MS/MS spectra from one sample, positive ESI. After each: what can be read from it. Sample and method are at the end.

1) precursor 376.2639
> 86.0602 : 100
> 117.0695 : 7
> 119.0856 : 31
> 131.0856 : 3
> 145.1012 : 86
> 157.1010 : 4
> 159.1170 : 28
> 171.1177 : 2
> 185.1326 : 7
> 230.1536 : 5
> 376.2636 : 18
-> Ion formula probably C26H34NO+. Retention 7.4 min.
Assigned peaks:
86.0602 C4H8NO+
117.0695 C9H9+
119.0856 C9H11+
145.1012 C11H13+
159.1170 C12H15+
185.1326 C14H17+ loss of C12H17NO
230.1536 C15H20NO+ loss of C11H14
376.2636 C26H34NO+ precursor

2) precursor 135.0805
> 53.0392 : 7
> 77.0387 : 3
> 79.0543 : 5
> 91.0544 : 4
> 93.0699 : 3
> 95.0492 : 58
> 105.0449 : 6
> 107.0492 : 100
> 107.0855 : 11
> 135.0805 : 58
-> Composition C9H11O+; not identified further. Retention 7.4 min.
Assigned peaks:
53.0392 C4H5+ loss of C5H6O
79.0543 C6H7+ loss of C3H4O
95.0492 C6H7O+ loss of C3H4
107.0492 C7H7O+ loss of C2H4
107.0855 C8H11+ loss of CO
135.0805 C9H11O+ precursor

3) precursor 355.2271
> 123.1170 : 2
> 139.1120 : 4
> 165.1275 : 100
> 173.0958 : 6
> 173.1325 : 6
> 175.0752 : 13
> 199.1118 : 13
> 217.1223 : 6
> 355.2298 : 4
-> Composition C23H31O3+; not identified further. Retention 7.6 min.
Assigned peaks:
165.1275 C11H17O+ loss of C12H14O2
173.0958 C12H13O+ loss of C11H18O2
173.1325 C13H17+ loss of C10H14O3
175.0752 C11H11O2+ loss of C12H20O
199.1118 C14H15O+ loss of C9H16O2
217.1223 C14H17O2+ loss of C9H14O
355.2298 C23H31O3+ precursor

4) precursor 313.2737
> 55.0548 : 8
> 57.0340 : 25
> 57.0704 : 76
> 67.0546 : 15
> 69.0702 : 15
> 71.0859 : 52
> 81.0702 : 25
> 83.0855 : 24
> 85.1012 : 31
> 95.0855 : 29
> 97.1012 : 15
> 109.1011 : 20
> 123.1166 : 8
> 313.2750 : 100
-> Composition C19H37O3+; not identified further. Likely class: Glycerolipids. Retention 7.7 min.
Assigned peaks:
55.0548 C4H7+
57.0340 C3H5O+
57.0704 C4H9+
67.0546 C5H7+
69.0702 C5H9+
71.0859 C5H11+
81.0702 C6H9+
83.0855 C6H11+
85.1012 C6H13+
95.0855 C7H11+
97.1012 C7H13+
109.1011 C8H13+
123.1166 C9H15+ loss of C10H22O3
313.2750 C19H37O3+ precursor

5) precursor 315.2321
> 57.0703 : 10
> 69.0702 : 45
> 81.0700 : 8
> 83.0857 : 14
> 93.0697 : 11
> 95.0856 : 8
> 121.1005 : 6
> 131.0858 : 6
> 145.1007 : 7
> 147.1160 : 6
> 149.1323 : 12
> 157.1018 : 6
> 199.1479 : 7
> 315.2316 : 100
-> Composition C21H31O2+; not identified further. Retention 7.8 min.
Assigned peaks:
57.0703 C4H9+
69.0702 C5H9+
81.0700 C6H9+
83.0857 C6H11+
93.0697 C7H9+
95.0856 C7H11+
121.1005 C9H13+ loss of C12H18O2
131.0858 C10H11+ loss of C11H20O2
145.1007 C11H13+ loss of C10H18O2
147.1160 C11H15+ loss of C10H16O2
149.1323 C11H17+ loss of C10H14O2
157.1018 C12H13+ loss of C9H18O2
199.1479 C15H19+ loss of C6H12O2
315.2316 C21H31O2+ precursor

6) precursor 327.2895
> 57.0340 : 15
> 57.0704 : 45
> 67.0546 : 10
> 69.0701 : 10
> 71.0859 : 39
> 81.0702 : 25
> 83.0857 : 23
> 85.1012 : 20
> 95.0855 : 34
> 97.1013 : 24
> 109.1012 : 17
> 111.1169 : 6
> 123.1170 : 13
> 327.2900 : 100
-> Composition C20H39O3+; not identified further. Likely class: Glycerolipids. Retention 7.9 min.
Assigned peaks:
57.0340 C3H5O+
57.0704 C4H9+
67.0546 C5H7+
69.0701 C5H9+
71.0859 C5H11+
81.0702 C6H9+
83.0857 C6H11+
85.1012 C6H13+
95.0855 C7H11+
97.1013 C7H13+
109.1012 C8H13+
111.1169 C8H15+
123.1170 C9H15+
327.2900 C20H39O3+ precursor

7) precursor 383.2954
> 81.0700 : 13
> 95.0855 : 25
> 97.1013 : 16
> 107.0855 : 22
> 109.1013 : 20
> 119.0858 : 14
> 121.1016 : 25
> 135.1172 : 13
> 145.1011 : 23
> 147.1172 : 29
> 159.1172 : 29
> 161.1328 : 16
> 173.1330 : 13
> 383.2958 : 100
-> Composition C26H39O2+; not identified further. Retention 7.9 min.
Assigned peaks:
81.0700 C6H9+
95.0855 C7H11+
97.1013 C7H13+
107.0855 C8H11+
109.1013 C8H13+
119.0858 C9H11+
121.1016 C9H13+
135.1172 C10H15+
145.1011 C11H13+
147.1172 C11H15+
159.1172 C12H15+
161.1328 C12H17+
173.1330 C13H17+
383.2958 C26H39O2+ precursor

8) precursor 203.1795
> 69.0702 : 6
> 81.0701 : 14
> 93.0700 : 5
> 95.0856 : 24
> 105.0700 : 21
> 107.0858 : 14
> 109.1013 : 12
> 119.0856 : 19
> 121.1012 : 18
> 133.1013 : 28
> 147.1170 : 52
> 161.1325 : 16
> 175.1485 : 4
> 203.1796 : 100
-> Composition C15H23+; not identified further. Retention 8.0 min.
Assigned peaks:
69.0702 C5H9+ loss of C10H14
81.0701 C6H9+ loss of C9H14
93.0700 C7H9+ loss of C8H14
95.0856 C7H11+ loss of C8H12
105.0700 C8H9+ loss of C7H14
107.0858 C8H11+ loss of C7H12
109.1013 C8H13+ loss of C7H10
119.0856 C9H11+ loss of C6H12
121.1012 C9H13+ loss of C6H10
133.1013 C10H13+ loss of C5H10
147.1170 C11H15+ loss of C4H8
161.1325 C12H17+ loss of C3H6
175.1485 C13H19+ loss of C2H4
203.1796 C15H23+ precursor

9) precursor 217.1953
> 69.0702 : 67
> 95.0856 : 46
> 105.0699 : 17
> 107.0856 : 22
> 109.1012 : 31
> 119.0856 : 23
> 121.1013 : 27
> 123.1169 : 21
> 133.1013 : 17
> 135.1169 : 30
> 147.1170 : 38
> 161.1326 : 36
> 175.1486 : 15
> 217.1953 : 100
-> Composition C16H25+; not identified further. Retention 8.0 min.
Assigned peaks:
69.0702 C5H9+ loss of C11H16
95.0856 C7H11+ loss of C9H14
105.0699 C8H9+ loss of C8H16
107.0856 C8H11+ loss of C8H14
109.1012 C8H13+ loss of C8H12
119.0856 C9H11+ loss of C7H14
121.1013 C9H13+ loss of C7H12
123.1169 C9H15+ loss of C7H10
133.1013 C10H13+ loss of C6H12
135.1169 C10H15+ loss of C6H10
147.1170 C11H15+ loss of C5H10
161.1326 C12H17+ loss of C4H8
175.1486 C13H19+ loss of C3H6
217.1953 C16H25+ precursor

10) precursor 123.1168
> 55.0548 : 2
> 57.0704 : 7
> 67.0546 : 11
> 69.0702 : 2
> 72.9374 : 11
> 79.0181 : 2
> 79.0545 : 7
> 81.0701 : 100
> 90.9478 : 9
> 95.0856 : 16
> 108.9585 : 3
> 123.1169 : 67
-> Composition C9H15+; not identified further. Retention 8.0 min.
Assigned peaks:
57.0704 C4H9+ loss of C5H6
67.0546 C5H7+ loss of C4H8
79.0545 C6H7+ loss of C3H8
81.0701 C6H9+ loss of C3H6
95.0856 C7H11+ loss of C2H4
123.1169 C9H15+ precursor

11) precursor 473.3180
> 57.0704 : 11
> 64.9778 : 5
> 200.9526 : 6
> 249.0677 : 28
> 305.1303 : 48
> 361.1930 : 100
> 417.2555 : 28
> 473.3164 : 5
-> Ion C29H46O3P+, likely [M+H]+ of C29H45O3P; structure open. Likely class: Benzene and substituted derivatives. Retention 9.1 min.
Ranked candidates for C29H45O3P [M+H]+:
CC(C)(C)c1ccc(OP(C)(=O)Oc2ccc(C(C)(C)C)cc2C(C)(C)C)c(C(C)(C)C)c1 0.25
bis(2,4-ditert-butylphenyl) methyl phosphite, COP(Oc1ccc(C(C)(C)C)cc1C(C)(C)C)Oc1ccc(C(C)(C)C)cc1C(C)(C)C 0.14
Cc1cc(C(C)(C)C)c(OP(O)Oc2ccc(C(C)(C)C)cc2C(C)(C)C)c(C(C)(C)C)c1 0.11
none of these 0.50
Assigned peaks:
57.0704 C4H9+
249.0677 C13H14O3P+
305.1303 C17H22O3P+ loss of C12H24
361.1930 C21H30O3P+ loss of C8H16
417.2555 C25H38O3P+ loss of C4H8
473.3164 C29H46O3P+ precursor

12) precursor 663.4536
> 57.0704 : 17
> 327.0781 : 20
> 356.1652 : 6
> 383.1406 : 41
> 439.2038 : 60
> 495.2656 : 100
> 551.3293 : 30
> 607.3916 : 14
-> No confident match or formula. Retention 10.6 min.

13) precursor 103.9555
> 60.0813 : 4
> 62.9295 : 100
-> Not annotated. Retention 11.7 min.

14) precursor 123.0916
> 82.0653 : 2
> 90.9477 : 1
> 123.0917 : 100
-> Composition C7H11N2+; not identified further. Retention 11.7 min.
Assigned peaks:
82.0653 C5H8N+ loss of C2H3N
123.0917 C7H11N2+ precursor

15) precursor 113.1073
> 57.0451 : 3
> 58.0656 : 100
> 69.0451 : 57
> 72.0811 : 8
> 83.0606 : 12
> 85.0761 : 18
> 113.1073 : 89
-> Ion C6H13N2+, likely [M+H]+ of C6H12N2; structure open. Retention 11.8 min.
Ranked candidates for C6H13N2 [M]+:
cyanomethyl-ethyl-dimethylazanium, CC[N+](C)(C)CC#N 0.15
none of these 0.85
Assigned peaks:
58.0656 C3H8N+ loss of C3H5N
69.0451 C3H5N2+ loss of C3H8
72.0811 C4H10N+ loss of C2H3N
83.0606 C4H7N2+ loss of C2H6
85.0761 C4H9N2+ loss of C2H4
113.1073 C6H13N2+ precursor

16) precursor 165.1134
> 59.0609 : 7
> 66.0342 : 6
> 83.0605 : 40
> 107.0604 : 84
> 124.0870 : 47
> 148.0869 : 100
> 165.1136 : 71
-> Composition C8H13N4+; not identified further. Retention 11.8 min.
Assigned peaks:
59.0609 C2H7N2+ loss of C6H6N2
66.0342 C4H4N+ loss of C4H9N3
83.0605 C4H7N2+ loss of C4H6N2
107.0604 C6H7N2+ loss of C2H6N2
124.0870 C6H10N3+ loss of C2H3N
148.0869 C8H10N3+ loss of NH3
165.1136 C8H13N4+ precursor

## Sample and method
Source given for the study: environmental samples
Acquired on: Q Exactive
Run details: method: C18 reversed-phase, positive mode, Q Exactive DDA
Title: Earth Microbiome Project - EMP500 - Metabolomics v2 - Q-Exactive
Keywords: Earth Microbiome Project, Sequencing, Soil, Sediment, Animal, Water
